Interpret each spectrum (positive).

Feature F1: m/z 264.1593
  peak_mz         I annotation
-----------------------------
  58.0653      0.16  C3H8N+
  79.0544      0.07   C6H7+
  81.0336      0.16  C5H5O+
  91.0544      1.00   C7H7+
 107.0493      0.62  C7H7O+
 133.1013      0.05 C10H13+
 147.0806      0.18 C10H11O+
 148.0885      0.05
 161.0962      0.21 C11H13O+
 164.1072      0.19 C10H14NO+
 172.1333      0.71 C9H18NO2+
 173.0963      0.05 C12H13O+
 179.1068      0.19 C11H15O2+
 201.1277      0.14 C14H17O+
 229.1223      0.06 C15H17O2+
 246.1488      0.13 C15H20NO2+
 247.1331      0.06 C15H19O3+
 264.1601      0.79 C15H22NO3+ precursor
Annotation: Ion formula C15H22NO3+; adduct and structure open. Estimated probability 1.00. Observed at 11.5 min.

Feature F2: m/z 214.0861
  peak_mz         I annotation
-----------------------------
 130.0652      0.03
 154.0653      0.43 C11H8N+
 168.0810      1.00 C12H10N+
 169.0887      0.06
 170.0966      0.07 C12H12N+
 172.0759      0.09 C11H10NO+
 186.0916      0.02
 196.0759      0.14 C13H10NO+
 214.0863      0.53 C13H12NO2+ precursor
Annotation: Ion formula C13H12NO2+; adduct and structure open. Estimated probability 1.00. Observed at 12.2 min.

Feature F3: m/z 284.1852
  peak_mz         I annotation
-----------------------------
  89.0598      0.01
  91.0543      0.02
 106.0652      0.08  C7H8N+
 119.0606      0.03
 132.0809      0.01
 134.0966      0.09 C9H12N+
 145.0889      0.02
 160.1122      0.75
 162.1283      0.01
 166.0865      0.19 C9H12NO2+
 212.1183      0.01
 222.1490      1.00 C13H20NO2+
 284.1855      0.65 C15H26NO4+ precursor
Annotation: Ion formula C15H26NO4+; adduct and structure open. Class: Benzene and substituted derivatives. Estimated probability 0.93. Observed at 11.8 min.

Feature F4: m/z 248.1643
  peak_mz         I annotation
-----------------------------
  70.0653      0.04  C4H8N+
  79.0544      0.06   C6H7+
  81.0337      0.07  C5H5O+
 107.0493      0.60  C7H7O+
 119.0858      0.04  C9H11+
 121.1015      0.06  C9H13+
 145.1013      0.03 C11H13+
 147.0806      0.22 C10H11O+
 149.0965      0.04 C10H13O+
 155.1181      0.05
 164.1073      0.72 C10H14NO+
 213.1280      0.05 C15H17O+
 230.0812      0.04
 230.1168      0.07
 230.1539      0.22 C15H20NO+
 231.0875      0.04
 231.1218      0.06
 248.1648      1.00 C15H22NO2+ precursor
Annotation: Ion formula C15H22NO2+; adduct and structure open. Estimated probability 0.99. Observed at 11.3 min.

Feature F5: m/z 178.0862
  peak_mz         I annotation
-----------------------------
  88.0217      0.04
 106.0652      0.01
 118.0654      0.04
 120.0809      0.01
 122.0603      0.01
 122.0966      0.01
 131.9745      0.01
 132.0445      0.08 C8H6NO+
 132.0809      0.20 C9H10N+
 136.0759      0.02
 142.0655      0.01
 146.0602      0.07 C9H8NO+
 150.0552      0.04
 150.0918      0.06 C9H12NO+
 150.0988      0.01
 160.0759      1.00 C10H10NO+
 160.1208      0.01
 178.0865      0.63 C10H12NO2+ precursor
Annotation: Ion C10H12NO2+, likely [M+H]+ of C10H11NO2; structure open. Estimated probability 0.89. Observed at 11.8 min.
Possible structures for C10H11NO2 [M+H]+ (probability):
- 3-(2-hydroxyethyl)-1,3-dihydroindol-2-one, O=C1Nc2ccccc2C1CCO (0.09)
- 3-hydroxy-1,3,4,5-tetrahydro-1-benzazepin-2-one, O=C1Nc2ccccc2CCC1O (0.08)
- 3a-Hydroxyfuroindoline, OC12CCOC1Nc1ccccc12 (0.04)
- CC1c2ccccc2NC(=O)C1O (in silico) (0.03)
- not listed (0.76)

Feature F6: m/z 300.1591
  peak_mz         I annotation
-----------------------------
  58.0654      0.06  C3H8N+
 136.0620      0.01
 183.0808      0.04 C13H11O+
 193.0652      0.01
 199.0757      0.14 C13H11O2+
 211.0755      0.02 C14H11O2+
 225.0912      0.06 C15H13O2+
 241.0856      0.01 C15H13O3+
 243.1017      0.13 C15H15O3+
 255.1124      0.01
 282.1241      0.01
 282.1492      0.03 C18H20NO2+
 300.1596      1.00 C18H22NO3+ precursor
Annotation: Ion C18H22NO3+, likely [M+H]+ of C18H21NO3; structure open. Class: Morphinans. Estimated probability 1.00. Observed at 9.9 min.
Possible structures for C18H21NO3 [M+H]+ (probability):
- Codeine, COc1ccc2c3c1OC1C(O)C=CC4C(C2)N(C)CCC341 (0.27)
- COC1=CCC2C3Cc4ccc(O)c5c4C2(CCN3C)C1O5 (0.13)
- COc1ccc2c3c1OC1C(O)C=CC4C(C)N(C)C2CC341 (0.12)
- COc1cc2c(c3c1O3)CC1C3C=CC(O)CC23CCN1C (0.09)
- Pseudocodeine, COc1ccc2c3c1OC1C=CC(O)C4C(C2)N(C)CCC314 (0.08)
- not listed (0.31)

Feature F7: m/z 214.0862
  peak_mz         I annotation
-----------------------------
 130.0652      0.02
 154.0652      0.43 C11H8N+
 168.0809      1.00 C12H10N+
 169.0886      0.06
 170.0965      0.07 C12H12N+
 172.0757      0.09 C11H10NO+
 186.0916      0.02
 196.0758      0.13 C13H10NO+
 214.0863      0.47 C13H12NO2+ precursor
Annotation: Ion formula C13H12NO2+; adduct and structure open. Estimated probability 1.00. Observed at 11.7 min.

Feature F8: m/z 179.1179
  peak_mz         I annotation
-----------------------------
  81.0701      0.03
  91.0543      0.03
  95.0856      0.03
 105.0700      0.04   C8H9+
 107.0857      0.03
 109.1013      0.04  C8H13+
 119.0857      0.10  C9H11+
 121.0649      0.03
 133.0650      0.03
 133.1012      0.12
 137.0599      0.03
 137.1075      0.99 C8H13N2+
 151.0755      0.05
 151.1118      0.06
 161.0602      0.04
 161.1075      1.00 C10H13N2+
 161.1328      0.03
 179.1181      0.48 C10H15N2O+ precursor
Annotation: Ion formula C10H15N2O+; adduct and structure open. Estimated probability 1.00. Observed at 10.7 min.

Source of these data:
Instrument: Q Exactive HF
Preparation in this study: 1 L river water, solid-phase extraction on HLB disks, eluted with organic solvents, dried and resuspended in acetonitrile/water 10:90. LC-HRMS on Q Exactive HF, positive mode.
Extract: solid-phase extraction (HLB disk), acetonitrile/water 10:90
Method: LC-HRMS Q Exactive HF, positive mode
Setting: river, Luxembourg monitoring
Material: river surface water
Title: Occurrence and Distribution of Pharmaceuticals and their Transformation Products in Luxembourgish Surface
